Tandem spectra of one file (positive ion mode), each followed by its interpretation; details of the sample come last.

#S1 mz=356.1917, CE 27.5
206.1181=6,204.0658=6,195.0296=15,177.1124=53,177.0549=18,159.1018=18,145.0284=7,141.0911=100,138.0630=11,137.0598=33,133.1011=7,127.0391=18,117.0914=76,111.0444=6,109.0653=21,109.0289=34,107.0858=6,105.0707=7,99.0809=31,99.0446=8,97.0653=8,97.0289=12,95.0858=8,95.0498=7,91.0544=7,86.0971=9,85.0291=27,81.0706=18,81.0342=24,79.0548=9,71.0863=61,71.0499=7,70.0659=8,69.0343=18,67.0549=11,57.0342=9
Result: C14H30NO9+; most likely C14H26O9 as [M+NH4]+. No structure assigned. Confidence 0.93.
Peak formulas, by exact mass: 206.1181 C12H16NO2+; 195.0296 C9H7O5+; 177.1124 C8H17O4+; 177.0549 C10H9O3+; 159.1018 C8H15O3+; 145.0284 C9H5O2+; 141.0911 C8H13O2+; 137.0598 C8H9O2+; 133.1011 C10H13+; 127.0391 C6H7O3+; 117.0914 C6H13O2+; 111.0444 C6H7O2+; 109.0653 C7H9O+; 109.0289 C6H5O2+; 107.0858 C8H11+; 105.0707 C8H9+; 99.0809 C6H11O+; 99.0446 C5H7O2+; 97.0653 C6H9O+; 97.0289 C5H5O2+; 95.0858 C7H11+; 95.0498 C6H7O+; 91.0544 C7H7+; 85.0291 C4H5O2+; 81.0706 C6H9+; 81.0342 C5H5O+; 79.0548 C6H7+; 71.0863 C5H11+; 71.0499 C4H7O+; 69.0343 C4H5O+; 67.0549 C5H7+; 57.0342 C3H5O+

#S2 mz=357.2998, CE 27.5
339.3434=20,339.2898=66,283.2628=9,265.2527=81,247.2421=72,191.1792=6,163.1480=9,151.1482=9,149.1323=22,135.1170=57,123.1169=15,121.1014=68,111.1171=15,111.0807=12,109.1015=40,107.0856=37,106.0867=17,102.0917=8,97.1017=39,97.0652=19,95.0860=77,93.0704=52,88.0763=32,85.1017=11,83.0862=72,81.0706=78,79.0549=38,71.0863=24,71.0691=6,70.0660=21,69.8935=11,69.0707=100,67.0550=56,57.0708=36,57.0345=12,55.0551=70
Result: Lipid MG 18:1 (C21H40O4, [M+H]+), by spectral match.
Peak formulas, by exact mass: 339.2898 C21H39O3+ loss of H2O; 283.2628 C18H35O2+ loss of C3H6O2; 265.2527 C18H33O+ loss of C3H8O3; 247.2421 C18H31+; 191.1792 C14H23+; 163.1480 C12H19+; 151.1482 C11H19+; 149.1323 C11H17+; 135.1170 C10H15+; 123.1169 C9H15+; 121.1014 C9H13+; 111.1171 C8H15+; 111.0807 C7H11O+; 109.1015 C8H13+; 107.0856 C8H11+; 97.1017 C7H13+; 97.0652 C6H9O+; 95.0860 C7H11+; 93.0704 C7H9+; 85.1017 C6H13+; 83.0862 C6H11+; 81.0706 C6H9+; 79.0549 C6H7+; 71.0863 C5H11+; 69.0707 C5H9+; 67.0550 C5H7+; 57.0708 C4H9+; 57.0345 C3H5O+; 55.0551 C4H7+

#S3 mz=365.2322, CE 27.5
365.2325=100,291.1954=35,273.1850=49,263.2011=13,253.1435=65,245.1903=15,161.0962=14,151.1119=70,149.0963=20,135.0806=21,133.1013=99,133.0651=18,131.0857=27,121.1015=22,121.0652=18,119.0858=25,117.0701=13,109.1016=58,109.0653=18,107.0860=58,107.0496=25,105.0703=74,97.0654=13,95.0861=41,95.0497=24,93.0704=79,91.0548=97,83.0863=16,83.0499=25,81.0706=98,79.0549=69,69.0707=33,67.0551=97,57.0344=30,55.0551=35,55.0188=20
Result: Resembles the [M+H]+ spectrum of 4,4a-Dimethyl-6-prop-1-en-2-yl-1,3,4,5,6,7-hexahydronaphthalen-2-one (C=C(C)C1CC=C2CC(=O)CC(C)C2(C)C1, m/z 219.1743); the precursor differs by +C6H10O4. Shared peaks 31, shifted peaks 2. So [M+H]+ of C21H32O5. The scaffold is a hypothesis.
Peak formulas, by exact mass: 365.2325 C21H33O5+ (precursor); 253.1435 C14H21O4+; 161.0962 C11H13O+; 149.0963 C10H13O+; 135.0806 C9H11O+; 133.1013 C10H13+; 131.0857 C10H11+; 121.1015 C9H13+; 121.0652 C8H9O+; 119.0858 C9H11+; 117.0701 C9H9+; 109.1016 C8H13+; 109.0653 C7H9O+; 107.0860 C8H11+; 107.0496 C7H7O+; 105.0703 C8H9+; 97.0654 C6H9O+; 95.0861 C7H11+; 95.0497 C6H7O+; 93.0704 C7H9+; 91.0548 C7H7+; 83.0863 C6H11+; 83.0499 C5H7O+; 81.0706 C6H9+; 79.0549 C6H7+; 69.0707 C5H9+; 67.0551 C5H7+; 55.0551 C4H7+; 55.0188 C3H3O+

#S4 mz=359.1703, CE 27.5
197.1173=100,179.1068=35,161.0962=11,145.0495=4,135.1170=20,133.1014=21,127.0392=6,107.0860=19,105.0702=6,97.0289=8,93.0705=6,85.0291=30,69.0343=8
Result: C17H27O8+; most likely C17H26O8 as [M+H]+. No structure assigned. Confidence 1.00.
Peak formulas, by exact mass: 197.1173 C11H17O3+; 179.1068 C11H15O2+; 161.0962 C11H13O+; 145.0495 C6H9O4+; 135.1170 C10H15+; 133.1014 C10H13+; 127.0392 C6H7O3+; 107.0860 C8H11+; 105.0702 C8H9+; 97.0289 C5H5O2+; 93.0705 C7H9+; 85.0291 C4H5O2+; 69.0343 C4H5O+
Possible structures for C17H26O8 [M+H]+ (probability): CC1(C)CC(OC2OC(CO)C(O)C(O)C2O)CC2(C)OC(=O)C=C12: 0.38; not listed: 0.62

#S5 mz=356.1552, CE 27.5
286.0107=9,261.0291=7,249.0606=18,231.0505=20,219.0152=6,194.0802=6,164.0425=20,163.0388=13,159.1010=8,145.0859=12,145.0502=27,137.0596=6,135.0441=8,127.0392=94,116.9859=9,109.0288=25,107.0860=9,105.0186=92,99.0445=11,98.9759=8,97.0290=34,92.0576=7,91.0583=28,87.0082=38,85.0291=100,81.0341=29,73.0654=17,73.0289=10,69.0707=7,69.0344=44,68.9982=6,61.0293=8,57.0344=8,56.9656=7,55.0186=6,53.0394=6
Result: C13H26NO10+; most likely C13H22O10 as [M+NH4]+. No structure assigned. Confidence 0.97.
Peak formulas, by exact mass: 163.0388 C9H7O3+; 159.1010 C8H15O3+; 145.0859 C7H13O3+; 145.0502 C6H9O4+; 137.0596 C8H9O2+; 135.0441 C8H7O2+; 127.0392 C6H7O3+; 109.0288 C6H5O2+; 107.0860 C8H11+; 105.0186 C3H5O4+; 99.0445 C5H7O2+; 97.0290 C5H5O2+; 87.0082 C3H3O3+; 85.0291 C4H5O2+; 81.0341 C5H5O+; 73.0654 C4H9O+; 73.0289 C3H5O2+; 69.0707 C5H9+; 69.0344 C4H5O+; 68.9982 C3HO2+; 61.0293 C2H5O2+; 57.0344 C3H5O+; 55.0186 C3H3O+; 53.0394 C4H5+

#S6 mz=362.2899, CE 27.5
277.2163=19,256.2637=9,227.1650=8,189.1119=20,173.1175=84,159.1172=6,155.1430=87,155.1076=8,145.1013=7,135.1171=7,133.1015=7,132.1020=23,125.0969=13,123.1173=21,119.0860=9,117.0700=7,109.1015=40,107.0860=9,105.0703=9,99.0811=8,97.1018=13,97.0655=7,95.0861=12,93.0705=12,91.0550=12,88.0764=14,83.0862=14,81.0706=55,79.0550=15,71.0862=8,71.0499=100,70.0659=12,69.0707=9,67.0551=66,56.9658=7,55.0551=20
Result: Composition C19H40NO5+; not identified further. Likely class: Fatty Acyls. Confidence 0.99.
Peak formulas, by exact mass: 277.2163 C18H29O2+ loss of CH11NO3; 256.2637 C16H34NO+; 189.1119 C9H17O4+; 173.1175 C9H17O3+; 159.1172 C12H15+; 155.1430 C10H19O+; 155.1076 C9H15O2+; 145.1013 C11H13+; 135.1171 C10H15+; 133.1015 C10H13+; 125.0969 C8H13O+; 123.1173 C9H15+; 119.0860 C9H11+; 117.0700 C9H9+; 109.1015 C8H13+; 107.0860 C8H11+; 105.0703 C8H9+; 99.0811 C6H11O+; 97.1018 C7H13+; 97.0655 C6H9O+; 95.0861 C7H11+; 93.0705 C7H9+; 91.0550 C7H7+; 83.0862 C6H11+; 81.0706 C6H9+; 79.0550 C6H7+; 71.0862 C5H11+; 71.0499 C4H7O+; 69.0707 C5H9+; 67.0551 C5H7+; 55.0551 C4H7+

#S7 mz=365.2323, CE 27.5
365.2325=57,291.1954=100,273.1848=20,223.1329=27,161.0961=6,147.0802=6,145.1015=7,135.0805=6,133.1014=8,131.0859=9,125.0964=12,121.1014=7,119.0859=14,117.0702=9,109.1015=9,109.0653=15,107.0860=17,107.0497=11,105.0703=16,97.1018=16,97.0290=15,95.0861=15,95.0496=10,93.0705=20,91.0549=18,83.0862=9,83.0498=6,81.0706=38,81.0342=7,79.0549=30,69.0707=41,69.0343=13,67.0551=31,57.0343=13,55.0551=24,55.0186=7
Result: Composition C21H33O5+; not identified further. Confidence 0.99.
Peak formulas, by exact mass: 365.2325 C21H33O5+ (precursor); 291.1954 C18H27O3+ loss of C3H6O2; 273.1848 C18H25O2+ loss of C3H8O3; 223.1329 C13H19O3+; 161.0961 C11H13O+; 147.0802 C10H11O+; 145.1015 C11H13+; 135.0805 C9H11O+; 133.1014 C10H13+; 131.0859 C10H11+; 125.0964 C8H13O+; 121.1014 C9H13+; 119.0859 C9H11+; 117.0702 C9H9+; 109.1015 C8H13+; 109.0653 C7H9O+; 107.0860 C8H11+; 107.0497 C7H7O+; 105.0703 C8H9+; 97.1018 C7H13+; 97.0290 C5H5O2+; 95.0861 C7H11+; 95.0496 C6H7O+; 93.0705 C7H9+; 91.0549 C7H7+; 83.0862 C6H11+; 83.0498 C5H7O+; 81.0706 C6H9+; 81.0342 C5H5O+; 79.0549 C6H7+; 69.0707 C5H9+; 69.0343 C4H5O+; 67.0551 C5H7+; 57.0343 C3H5O+; 55.0551 C4H7+; 55.0186 C3H3O+

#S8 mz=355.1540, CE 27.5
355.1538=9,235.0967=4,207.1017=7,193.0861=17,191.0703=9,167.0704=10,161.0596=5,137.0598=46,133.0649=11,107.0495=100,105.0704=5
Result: Composition C21H23O5+; not identified further. Confidence 0.99.
Peak formulas, by exact mass: 355.1538 C21H23O5+ (precursor); 235.0967 C13H15O4+; 207.1017 C12H15O3+; 193.0861 C11H13O3+; 191.0703 C11H11O3+; 167.0704 C9H11O3+; 161.0596 C10H9O2+; 137.0598 C8H9O2+; 133.0649 C9H9O+; 107.0495 C7H7O+; 105.0704 C8H9+

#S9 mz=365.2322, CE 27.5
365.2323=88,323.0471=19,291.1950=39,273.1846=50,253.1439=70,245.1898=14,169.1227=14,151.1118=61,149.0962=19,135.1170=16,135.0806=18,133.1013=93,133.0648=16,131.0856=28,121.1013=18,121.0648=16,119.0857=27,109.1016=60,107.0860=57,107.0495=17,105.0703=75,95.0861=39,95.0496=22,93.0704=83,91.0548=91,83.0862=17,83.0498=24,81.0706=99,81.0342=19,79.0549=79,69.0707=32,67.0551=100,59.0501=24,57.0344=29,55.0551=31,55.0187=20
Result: Composition C21H33O5+; not identified further. Confidence 1.00.
Peak formulas, by exact mass: 365.2323 C21H33O5+ (precursor); 273.1846 C18H25O2+ loss of C3H8O3; 253.1439 C14H21O4+; 245.1898 C17H25O+; 169.1227 C10H17O2+; 151.1118 C10H15O+; 149.0962 C10H13O+; 135.1170 C10H15+; 135.0806 C9H11O+; 133.1013 C10H13+; 133.0648 C9H9O+; 131.0856 C10H11+; 121.1013 C9H13+; 121.0648 C8H9O+; 119.0857 C9H11+; 109.1016 C8H13+; 107.0860 C8H11+; 107.0495 C7H7O+; 105.0703 C8H9+; 95.0861 C7H11+; 95.0496 C6H7O+; 93.0704 C7H9+; 91.0548 C7H7+; 83.0862 C6H11+; 83.0498 C5H7O+; 81.0706 C6H9+; 81.0342 C5H5O+; 79.0549 C6H7+; 69.0707 C5H9+; 67.0551 C5H7+; 59.0501 C3H7O+; 57.0344 C3H5O+; 55.0551 C4H7+; 55.0187 C3H3O+

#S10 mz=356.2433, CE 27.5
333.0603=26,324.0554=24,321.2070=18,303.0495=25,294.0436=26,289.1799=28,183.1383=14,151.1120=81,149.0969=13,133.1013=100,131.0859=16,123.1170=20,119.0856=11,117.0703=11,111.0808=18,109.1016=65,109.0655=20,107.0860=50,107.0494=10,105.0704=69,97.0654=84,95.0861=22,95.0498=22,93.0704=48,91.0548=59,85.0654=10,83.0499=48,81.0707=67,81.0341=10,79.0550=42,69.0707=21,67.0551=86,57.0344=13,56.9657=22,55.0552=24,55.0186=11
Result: C19H34NO5+; most likely C19H30O5 as [M+NH4]+. No structure assigned. Confidence 0.96.
Peak formulas, by exact mass: 321.2070 C19H29O4+ loss of H2O + NH3; 289.1799 C18H25O3+ loss of CH9NO2; 183.1383 C11H19O2+; 151.1120 C10H15O+; 149.0969 C10H13O+; 133.1013 C10H13+; 131.0859 C10H11+; 123.1170 C9H15+; 119.0856 C9H11+; 117.0703 C9H9+; 111.0808 C7H11O+; 109.1016 C8H13+; 109.0655 C7H9O+; 107.0860 C8H11+; 107.0494 C7H7O+; 105.0704 C8H9+; 97.0654 C6H9O+; 95.0861 C7H11+; 95.0498 C6H7O+; 93.0704 C7H9+; 91.0548 C7H7+; 85.0654 C5H9O+; 83.0499 C5H7O+; 81.0707 C6H9+; 81.0341 C5H5O+; 79.0550 C6H7+; 69.0707 C5H9+; 67.0551 C5H7+; 57.0344 C3H5O+; 55.0552 C4H7+; 55.0186 C3H3O+

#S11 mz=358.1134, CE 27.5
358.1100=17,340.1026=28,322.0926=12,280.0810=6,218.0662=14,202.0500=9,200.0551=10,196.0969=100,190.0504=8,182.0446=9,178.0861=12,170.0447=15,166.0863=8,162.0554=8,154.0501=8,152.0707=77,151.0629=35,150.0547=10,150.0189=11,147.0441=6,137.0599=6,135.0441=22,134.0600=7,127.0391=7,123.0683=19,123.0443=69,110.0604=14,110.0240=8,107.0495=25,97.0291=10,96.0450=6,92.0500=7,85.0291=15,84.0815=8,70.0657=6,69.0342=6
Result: C15H20NO9+; most likely C15H19NO9 as [M+H]+. No structure assigned. Confidence 0.83.
Peak formulas, by exact mass: 358.1100 C15H20NO9+ (precursor); 340.1026 C15H18NO8+ loss of H2O; 322.0926 C15H16NO7+ loss of 2 H2O; 218.0662 C8H12NO6+; 200.0551 C8H10NO5+; 196.0969 C10H14NO3+; 190.0504 C10H8NO3+; 182.0446 C8H8NO4+; 178.0861 C10H12NO2+; 170.0447 C7H8NO4+; 166.0863 C9H12NO2+; 162.0554 C9H8NO2+; 154.0501 C7H8NO3+; 152.0707 C8H10NO2+; 151.0629 C8H9NO2+•; 150.0547 C8H8NO2+; 150.0189 C7H4NO3+; 147.0441 C9H7O2+; 137.0599 C8H9O2+; 135.0441 C8H7O2+; 134.0600 C8H8NO+; 127.0391 C6H7O3+; 123.0683 C7H9NO+•; 123.0443 C7H7O2+; 110.0604 C6H8NO+; 110.0240 C5H4NO2+; 107.0495 C7H7O+; 97.0291 C5H5O2+; 96.0450 C5H6NO+; 92.0500 C6H6N+; 85.0291 C4H5O2+; 84.0815 C5H10N+; 70.0657 C4H8N+; 69.0342 C4H5O+

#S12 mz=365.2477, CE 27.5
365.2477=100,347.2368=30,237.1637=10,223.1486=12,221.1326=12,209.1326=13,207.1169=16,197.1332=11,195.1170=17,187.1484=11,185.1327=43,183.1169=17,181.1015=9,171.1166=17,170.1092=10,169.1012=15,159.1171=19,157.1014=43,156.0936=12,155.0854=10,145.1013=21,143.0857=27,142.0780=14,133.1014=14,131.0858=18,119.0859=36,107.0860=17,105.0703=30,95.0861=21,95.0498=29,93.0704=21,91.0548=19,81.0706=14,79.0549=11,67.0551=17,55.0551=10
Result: Composition C25H33O2+; not identified further. Confidence 1.00.
Peak formulas, by exact mass: 365.2477 C25H33O2+ (precursor); 347.2368 C25H31O+ loss of H2O; 237.1637 C18H21+; 223.1486 C17H19+; 221.1326 C17H17+; 209.1326 C16H17+; 207.1169 C16H15+; 197.1332 C15H17+; 195.1170 C15H15+; 187.1484 C14H19+; 185.1327 C14H17+; 183.1169 C14H15+; 181.1015 C14H13+; 171.1166 C13H15+; 170.1092 C13H14+•; 169.1012 C13H13+; 159.1171 C12H15+; 157.1014 C12H13+; 156.0936 C12H12+•; 155.0854 C12H11+; 145.1013 C11H13+; 143.0857 C11H11+; 142.0780 C11H10+•; 133.1014 C10H13+; 131.0858 C10H11+; 119.0859 C9H11+; 107.0860 C8H11+; 105.0703 C8H9+; 95.0861 C7H11+; 95.0498 C6H7O+; 93.0704 C7H9+; 91.0548 C7H7+; 81.0706 C6H9+; 79.0549 C6H7+; 67.0551 C5H7+; 55.0551 C4H7+

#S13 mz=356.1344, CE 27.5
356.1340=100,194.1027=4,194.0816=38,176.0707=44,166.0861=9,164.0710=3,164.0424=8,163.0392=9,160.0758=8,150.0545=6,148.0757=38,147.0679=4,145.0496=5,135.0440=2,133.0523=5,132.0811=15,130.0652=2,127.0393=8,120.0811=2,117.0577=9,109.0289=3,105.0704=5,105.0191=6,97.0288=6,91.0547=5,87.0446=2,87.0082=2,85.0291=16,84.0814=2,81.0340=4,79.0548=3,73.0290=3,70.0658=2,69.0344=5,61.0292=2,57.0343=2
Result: Composition C16H22NO8+; not identified further. Confidence 0.99.
Peak formulas, by exact mass: 356.1340 C16H22NO8+ (precursor); 194.1027 C7H16NO5+; 194.0816 C10H12NO3+; 176.0707 C10H10NO2+; 166.0861 C9H12NO2+; 164.0710 C9H10NO2+; 163.0392 C9H7O3+; 160.0758 C10H10NO+; 150.0545 C8H8NO2+; 148.0757 C9H10NO+; 145.0496 C6H9O4+; 135.0440 C8H7O2+; 133.0523 C8H7NO+•; 132.0811 C9H10N+; 130.0652 C9H8N+; 127.0393 C6H7O3+; 120.0811 C8H10N+; 117.0577 C8H7N+•; 109.0289 C6H5O2+; 105.0704 C8H9+; 105.0191 C3H5O4+; 97.0288 C5H5O2+; 91.0547 C7H7+; 87.0446 C4H7O2+; 87.0082 C3H3O3+; 85.0291 C4H5O2+; 84.0814 C5H10N+; 81.0340 C5H5O+; 79.0548 C6H7+; 73.0290 C3H5O2+; 70.0658 C4H8N+; 69.0344 C4H5O+; 61.0292 C2H5O2+; 57.0343 C3H5O+

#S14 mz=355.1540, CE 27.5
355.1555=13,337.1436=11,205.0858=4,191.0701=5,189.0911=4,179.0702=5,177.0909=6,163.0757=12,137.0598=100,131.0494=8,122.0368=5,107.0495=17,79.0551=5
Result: Composition C21H23O5+; not identified further. Confidence 1.00.
Peak formulas, by exact mass: 355.1555 C21H23O5+ (precursor); 337.1436 C21H21O4+ loss of H2O; 205.0858 C12H13O3+; 191.0701 C11H11O3+; 189.0911 C12H13O2+; 179.0702 C10H11O3+; 177.0909 C11H13O2+; 163.0757 C10H11O2+; 137.0598 C8H9O2+; 131.0494 C9H7O+; 107.0495 C7H7O+; 79.0551 C6H7+

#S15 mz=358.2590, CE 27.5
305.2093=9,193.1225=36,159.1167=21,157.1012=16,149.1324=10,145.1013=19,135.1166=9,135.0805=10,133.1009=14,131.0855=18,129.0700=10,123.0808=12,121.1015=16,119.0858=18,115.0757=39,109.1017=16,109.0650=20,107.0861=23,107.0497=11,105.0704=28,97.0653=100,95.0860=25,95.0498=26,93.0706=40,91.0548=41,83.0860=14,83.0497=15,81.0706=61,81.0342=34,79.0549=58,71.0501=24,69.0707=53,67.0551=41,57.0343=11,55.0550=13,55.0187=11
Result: C19H36NO5+; most likely C19H32O5 as [M+NH4]+. No structure assigned. Confidence 0.98.
Peak formulas, by exact mass: 193.1225 C12H17O2+; 159.1167 C12H15+; 157.1012 C12H13+; 149.1324 C11H17+; 145.1013 C11H13+; 135.1166 C10H15+; 135.0805 C9H11O+; 133.1009 C10H13+; 131.0855 C10H11+; 129.0700 C10H9+; 123.0808 C8H11O+; 121.1015 C9H13+; 119.0858 C9H11+; 115.0757 C6H11O2+; 109.1017 C8H13+; 109.0650 C7H9O+; 107.0861 C8H11+; 107.0497 C7H7O+; 105.0704 C8H9+; 97.0653 C6H9O+; 95.0860 C7H11+; 95.0498 C6H7O+; 93.0706 C7H9+; 91.0548 C7H7+; 83.0860 C6H11+; 83.0497 C5H7O+; 81.0706 C6H9+; 81.0342 C5H5O+; 79.0549 C6H7+; 71.0501 C4H7O+; 69.0707 C5H9+; 67.0551 C5H7+; 57.0343 C3H5O+; 55.0550 C4H7+; 55.0187 C3H3O+

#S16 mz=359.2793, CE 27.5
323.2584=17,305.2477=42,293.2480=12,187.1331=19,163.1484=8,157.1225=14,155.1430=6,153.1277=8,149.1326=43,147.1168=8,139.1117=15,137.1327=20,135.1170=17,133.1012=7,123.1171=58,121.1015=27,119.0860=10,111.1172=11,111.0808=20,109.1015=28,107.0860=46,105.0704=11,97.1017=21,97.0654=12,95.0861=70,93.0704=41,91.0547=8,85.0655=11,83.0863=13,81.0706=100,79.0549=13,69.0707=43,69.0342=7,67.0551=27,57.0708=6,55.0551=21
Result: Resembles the [M+H]+ spectrum of FA 18:1;O2 (m/z 315.2530); the precursor differs by +C2H4O. (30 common, 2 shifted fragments) So [M+H]+ of C20H38O5. The link is tentative.
Peak formulas, by exact mass: 323.2584 C20H35O3+ loss of 2 H2O; 305.2477 C20H33O2+ loss of 3 H2O; 153.1277 C10H17O+; 149.1326 C11H17+; 147.1168 C11H15+; 139.1117 C9H15O+; 137.1327 C10H17+; 135.1170 C10H15+; 123.1171 C9H15+; 121.1015 C9H13+; 119.0860 C9H11+; 111.0808 C7H11O+; 109.1015 C8H13+; 107.0860 C8H11+; 105.0704 C8H9+; 97.1017 C7H13+; 97.0654 C6H9O+; 95.0861 C7H11+; 93.0704 C7H9+; 91.0547 C7H7+; 85.0655 C5H9O+; 83.0863 C6H11+; 81.0706 C6H9+; 79.0549 C6H7+; 69.0707 C5H9+; 69.0342 C4H5O+; 67.0551 C5H7+; 57.0708 C4H9+; 55.0551 C4H7+

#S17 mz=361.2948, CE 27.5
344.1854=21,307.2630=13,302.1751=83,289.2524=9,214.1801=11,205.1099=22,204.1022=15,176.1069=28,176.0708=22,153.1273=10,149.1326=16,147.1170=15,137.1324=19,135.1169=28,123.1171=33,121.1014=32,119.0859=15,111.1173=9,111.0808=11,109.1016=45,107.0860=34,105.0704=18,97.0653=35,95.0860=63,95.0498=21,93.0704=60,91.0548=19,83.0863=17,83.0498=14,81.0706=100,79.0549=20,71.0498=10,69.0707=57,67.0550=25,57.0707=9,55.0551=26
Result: C20H41O5+; most likely C20H40O5 as [M+H]+. No structure assigned. Likely class: Prenol lipids. Confidence 0.94.
Peak formulas, by exact mass: 307.2630 C20H35O2+ loss of 3 H2O; 289.2524 C20H33O+ loss of H8O4; 153.1273 C10H17O+; 149.1326 C11H17+; 147.1170 C11H15+; 137.1324 C10H17+; 135.1169 C10H15+; 123.1171 C9H15+; 121.1014 C9H13+; 119.0859 C9H11+; 111.1173 C8H15+; 111.0808 C7H11O+; 109.1016 C8H13+; 107.0860 C8H11+; 105.0704 C8H9+; 97.0653 C6H9O+; 95.0860 C7H11+; 95.0498 C6H7O+; 93.0704 C7H9+; 91.0548 C7H7+; 83.0863 C6H11+; 83.0498 C5H7O+; 81.0706 C6H9+; 79.0549 C6H7+; 71.0498 C4H7O+; 69.0707 C5H9+; 67.0550 C5H7+; 57.0707 C4H9+; 55.0551 C4H7+

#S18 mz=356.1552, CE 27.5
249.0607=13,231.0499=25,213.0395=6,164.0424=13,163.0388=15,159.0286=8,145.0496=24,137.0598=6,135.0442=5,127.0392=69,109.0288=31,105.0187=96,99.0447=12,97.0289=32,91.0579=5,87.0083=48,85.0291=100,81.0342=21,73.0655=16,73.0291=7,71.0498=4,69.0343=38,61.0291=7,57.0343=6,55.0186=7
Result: C13H26NO10+; most likely C13H22O10 as [M+NH4]+. No structure assigned. Confidence 0.99.
Peak formulas, by exact mass: 163.0388 C9H7O3+; 159.0286 C6H7O5+; 145.0496 C6H9O4+; 137.0598 C8H9O2+; 135.0442 C8H7O2+; 127.0392 C6H7O3+; 109.0288 C6H5O2+; 105.0187 C3H5O4+; 99.0447 C5H7O2+; 97.0289 C5H5O2+; 87.0083 C3H3O3+; 85.0291 C4H5O2+; 81.0342 C5H5O+; 73.0655 C4H9O+; 73.0291 C3H5O2+; 71.0498 C4H7O+; 69.0343 C4H5O+; 61.0291 C2H5O2+; 57.0343 C3H5O+; 55.0186 C3H3O+

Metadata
Species named by the depositors: Musa balbisiana
Instrument: Q Exactive
Dataset: Reference metabolome of Musa balbisiana, several tissues, redundant spectra removed
